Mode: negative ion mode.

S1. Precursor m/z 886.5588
- low (0-5%): 224.0692; 302.2215; 526.2928 [C27H45NO7P-]; 528.3096 [C27H47NO7P-]; 813.5280
- mid (5-20%): 168.0430 [C4H11NO4P-]; 257.2274 [C19H29-]; 304.2361; 812.5237 [C47H75NO8P- loss of C3H6O2]
- top (50-100%): 301.2172 [C20H29O2-]; 303.2329 [C20H31O2-]
-> phosphatidylcholine; PC 20:4_20:5; C48H78NO8P; [M+CH3COO]-. tR 7.3 min. Energy setting: 30.

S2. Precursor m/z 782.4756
- low (0-5%): 95.0773; 196.0369; 203.1813; 313.8091; 448.0298
- mid (5-20%): 140.0122 [C2H7NO4P-]; 257.2273 [C19H29-]; 302.2212; 498.2614 [C25H41NO7P-]
- top (50-100%): 301.2170 [C20H29O2-]
-> Lipid: PE 20:5_20:5 (C45H70NO8P, [M-H]-). Chain lengths come from the fragments; sn-positions and double-bond positions are open. tR 7.1 min. Energy setting: 30.

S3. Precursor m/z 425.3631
- mid (5-20%): 365.3421 [C24H45O2- loss of C2H4O2]
- high (20-50%): 425.3640 [C26H49O4- precursor]
- top (50-100%): 59.0138 [C2H3O2-]; 383.3529 [C24H47O3- loss of C2H2O]
-> The ion is C26H49O4-. Class: Fatty Acyls. (p = 1.00). tR 7.3 min. Energy setting: 30.

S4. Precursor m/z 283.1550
- top (50-100%): 57.0343 [C3H5O-]; 99.0448 [C5H7O2- loss of C10H16O3]
-> The ion is C15H23O5-. (p = 0.97). tR 6.8 min. Energy setting: 30.

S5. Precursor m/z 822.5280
- low (0-5%): 152.9967 [C3H6O5P-]; 247.9597
- mid (5-20%): 203.1803 [C15H23-]; 302.2230; 464.2808
- high (20-50%): 257.2275 [C19H29-]; 748.4935 [C42H71NO8P- loss of C3H6O2]
- top (50-100%): 239.2017 [C15H27O2-]; 301.2169 [C20H29O2-]
-> Lipid: PC 15:1_20:5 (C43H74NO8P, [M+CH3COO]-). tR 7.1 min. Energy setting: 30.

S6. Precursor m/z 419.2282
- high (20-50%): 57.0347 [C3H5O-]; 72.9497; 97.0660 [C6H9O-]
- top (50-100%): 59.0140 [C2H3O2-]
-> The ion is C20H35O9-. (p = 0.90). tR 7.3 min. Energy setting: 30.

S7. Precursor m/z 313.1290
- mid (5-20%): 118.1340; 162.9214; 184.0030
- high (20-50%): 91.0223; 313.1276 [C15H21O7- precursor]
- top (50-100%): 59.0139 [C2H3O2-]
-> The ion is C15H21O7-. Another ion of the same compound would help confirm this. (p = 0.97). tR 7.1 min. Energy setting: 30.

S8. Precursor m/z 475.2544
- mid (5-20%): 52.9884; 77.0067
- high (20-50%): 57.0347 [C3H5O-]; 87.0088 [C3H3O3-]; 113.0608 [C6H9O2-]; 227.2602
- top (50-100%): 59.0139 [C2H3O2-]
-> The ion is C23H39O10-. (p = 0.93). tR 6.6 min. Energy setting: 30.

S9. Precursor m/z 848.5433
- low (0-5%): 203.1803; 243.2111; 277.2175; 289.2169; 526.2943
- mid (5-20%): 168.0431 [C4H11NO4P-]; 224.0692 [C7H15NO5P-]; 257.2274 [C19H29-]; 266.2205; 279.2328 [C18H31O2-]; 287.2016 [C19H27O2-]; 302.2206; 490.2939 [C24H45NO7P-]; 775.5107
- high (20-50%): 774.5077 [C44H73NO8P- loss of C3H6O2]
- top (50-100%): 265.2172 [C17H29O2-]; 301.2172 [C20H29O2-]
-> Fragments are those of a phosphatidylcholine. Mass fits PC 17:2_20:5, C45H76NO8P, as [M+CH3COO]-. tR 7.2 min. Energy setting: 30.

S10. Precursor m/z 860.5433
- low (0-5%): 203.1806; 275.2015; 302.2209; 303.2329 [C20H31O2-]; 526.2944 [C27H45NO7P-]; 787.5121
- mid (5-20%): 168.0431 [C4H11NO4P-]; 224.0693 [C7H15NO5P-]; 257.2274 [C19H29-]; 278.2206; 502.2939 [C25H45NO7P-]
- high (20-50%): 786.5081 [C45H73NO8P- loss of C3H6O2]
- top (50-100%): 277.2173 [C18H29O2-]; 301.2173 [C20H29O2-]
-> Head-group and chain ions give phosphatidylcholine: PC 18:3_20:5, C46H76NO8P, [M+CH3COO]-. Double-bond positions are not determined. tR 7.0 min. Energy setting: 30.

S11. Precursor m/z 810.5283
- mid (5-20%): 696.0010; 768.4928 [C42H73O10P-•]
- high (20-50%): 102.0805; 224.0704; 225.1864 [C14H25O2-]; 249.1867 [C16H25O2-]; 275.2021 [C18H27O2-]; 476.2792 [C23H43NO7P-]
- top (50-100%): 251.2014 [C16H27O2-]; 253.2169 [C16H29O2-]; 277.2180 [C18H29O2-]; 279.2339; 301.2177 [C20H29O2-]; 303.2336 [C20H31O2-]; 736.4905 [C41H71NO8P- loss of C3H6O2]
-> [M+CH3COO]- of PC 34:5, C42H74NO8P (rule-based lipid annotation). Only the total of carbons and double bonds is known. tR 6.8 min. Energy setting: 30.

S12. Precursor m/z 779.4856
- low (0-5%): 147.0248; 594.0646
- mid (5-20%): 152.9960 [C3H6O5P-]; 171.0064 [C3H8O6P-]; 257.2278 [C19H29-]; 267.2661; 268.2383; 302.2202; 495.2747
- high (20-50%): 779.4841 [C43H72O10P- precursor]
- top (50-100%): 267.2327 [C17H31O2-]; 301.2172 [C20H29O2-]
-> phosphatidylglycerol (or its isomer BMP); PG 17:1_20:5; C43H73O10P; [M-H]-. Chain lengths come from the fragments; sn-positions and double-bond positions are open. tR 7.3 min. Energy setting: 30.

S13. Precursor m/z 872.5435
- low (0-5%): 121.0286 [C7H5O2-]
- mid (5-20%): 168.0430 [C4H11NO4P-]; 224.0703 [C7H15NO5P-]; 230.0860; 257.2280 [C19H29-]; 287.2031; 295.2277 [C18H31O3-]; 295.3596; 303.2327 [C20H31O2-]; 514.2965; 526.2867; 688.8505; 733.3729
- high (20-50%): 798.5074 [C46H73NO8P- loss of C3H6O2]
- top (50-100%): 289.2173 [C19H29O2-]; 301.2175 [C20H29O2-]
-> Head-group and chain ions give phosphatidylcholine: PC 19:4_20:5, C47H76NO8P, [M+CH3COO]-. tR 6.9 min. Energy setting: 30.

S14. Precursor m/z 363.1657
- high (20-50%): 97.0660 [C6H9O-]; 134.1713
- top (50-100%): 59.0138 [C2H3O2-]; 113.0606 [C6H9O2-]
-> The ion is C16H27O9-. (p = 0.92). tR 7.3 min. Energy setting: 30.

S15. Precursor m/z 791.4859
- low (0-5%): 87.9436; 203.1806; 227.0329; 277.2180; 280.2366; 303.2334; 415.2253; 489.2631
- mid (5-20%): 152.9957 [C3H6O5P-]; 171.0063 [C3H8O6P-]; 302.2206; 507.2727 [C24H44O9P-]
- high (20-50%): 257.2274 [C19H29-]; 791.4869 [C44H72O10P- precursor]
- top (50-100%): 279.2330 [C18H31O2-]; 301.2173 [C20H29O2-]
-> Level 3: PG 18:2_20:5 | C44H73O10P | [M-H]-. Double-bond positions are not determined. tR 6.7 min. Energy setting: 30.

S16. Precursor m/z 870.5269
- mid (5-20%): 287.7282; 302.2236; 336.7176; 526.3021; 530.6021; 810.5101 [C47H73NO8P- loss of C2H4O2]
- high (20-50%): 257.2295
- top (50-100%): 301.2173 [C20H29O2-]
-> PC 20:5_20:5, C48H76NO8P, [M+HCOO]-; phosphatidylcholine by its class-specific fragments. Chain lengths come from the fragments; sn-positions and double-bond positions are open. tR 6.6 min. Energy setting: 30.

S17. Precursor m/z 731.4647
- mid (5-20%): 110.9852 [CH4O4P-]; 134.0240; 257.2290; 269.9688; 302.2258 [C20H30O2-•]; 311.9963; 341.4060
- top (50-100%): 279.2329 [C18H31O2-]; 301.2178 [C20H29O2-]
-> C42H68O8P-; most likely C42H69O8P as [M-H]-. No structure assigned. Class: Glycerophospholipids. (p = 0.98). tR 7.2 min. Energy setting: 30.
Chance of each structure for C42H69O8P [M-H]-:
  CCC=CCC=CCC=CCC=CCC=CCCCC(=O)OC(COC(=O)CCCCCCCC=CCC=CCCCCC)COP(=O)(O)OC (0.46)
  CCC=CCC=CCC=CCC=CCC=CCCCC(=O)OCC(COP(=O)(O)OC)OC(=O)CCCCCCCC=CCC=CCCCCC (in silico) (0.06)
  not listed (0.48)

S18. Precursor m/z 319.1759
- high (20-50%): 59.0794; 87.0090 [C3H3O3-]; 167.0004; 259.1554 [C13H23O5- loss of C2H4O2]
- top (50-100%): 59.0139 [C2H3O2-]
-> The ion is C15H27O7-. (p = 0.93). tR 7.3 min. Energy setting: 30.

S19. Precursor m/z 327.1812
- high (20-50%): 70.0368; 87.0090 [C3H3O3-]; 218.7631
- top (50-100%): 59.0138 [C2H3O2-]
-> The ion is C17H27O6-. (p = 0.91). tR 7.0 min. Energy setting: 30.

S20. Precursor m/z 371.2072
- mid (5-20%): 199.1986
- high (20-50%): 57.0344 [C3H5O-]; 87.0090 [C3H3O3-]; 298.1879
- top (50-100%): 59.0138 [C2H3O2-]
-> The ion is C19H31O7-. (p = 0.94). tR 6.6 min. Energy setting: 30.

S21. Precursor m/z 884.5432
- low (0-5%): 168.0431 [C4H11NO4P-]; 203.1805; 224.0693; 811.5115
- mid (5-20%): 257.2275 [C19H29-]; 302.2207; 526.2941 [C27H45NO7P-]; 810.5081 [C47H73NO8P- loss of C3H6O2]
- top (50-100%): 301.2174 [C20H29O2-]
-> phosphatidylcholine; PC 20:5_20:5; C48H76NO8P; [M+CH3COO]-. tR 6.6 min. Energy setting: 30.

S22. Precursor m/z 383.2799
- high (20-50%): 73.0291 [C3H5O2-]; 79.9406; 142.8160
- top (50-100%): 59.0138 [C2H3O2-]; 383.2782 [C22H39O5- precursor]
-> The ion is C22H39O5-. (p = 0.97). tR 6.9 min. Energy setting: 30.

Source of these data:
Organism: Caenorhabditis elegans
Acquired on: Thermo Orbitrap ID-X Tribrid
Study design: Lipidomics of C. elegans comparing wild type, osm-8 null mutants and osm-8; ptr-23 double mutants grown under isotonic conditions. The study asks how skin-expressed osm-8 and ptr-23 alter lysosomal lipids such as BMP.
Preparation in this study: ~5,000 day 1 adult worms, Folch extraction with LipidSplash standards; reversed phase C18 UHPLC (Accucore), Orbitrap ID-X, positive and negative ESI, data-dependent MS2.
Run details: medium: NGM plates with OP50, 51 mM NaCl; time: day 1 adult; genotype: osm-8(dr170) mutant; method: negative mode lipidomics, C18; material: whole worms (day 1 adults)
Data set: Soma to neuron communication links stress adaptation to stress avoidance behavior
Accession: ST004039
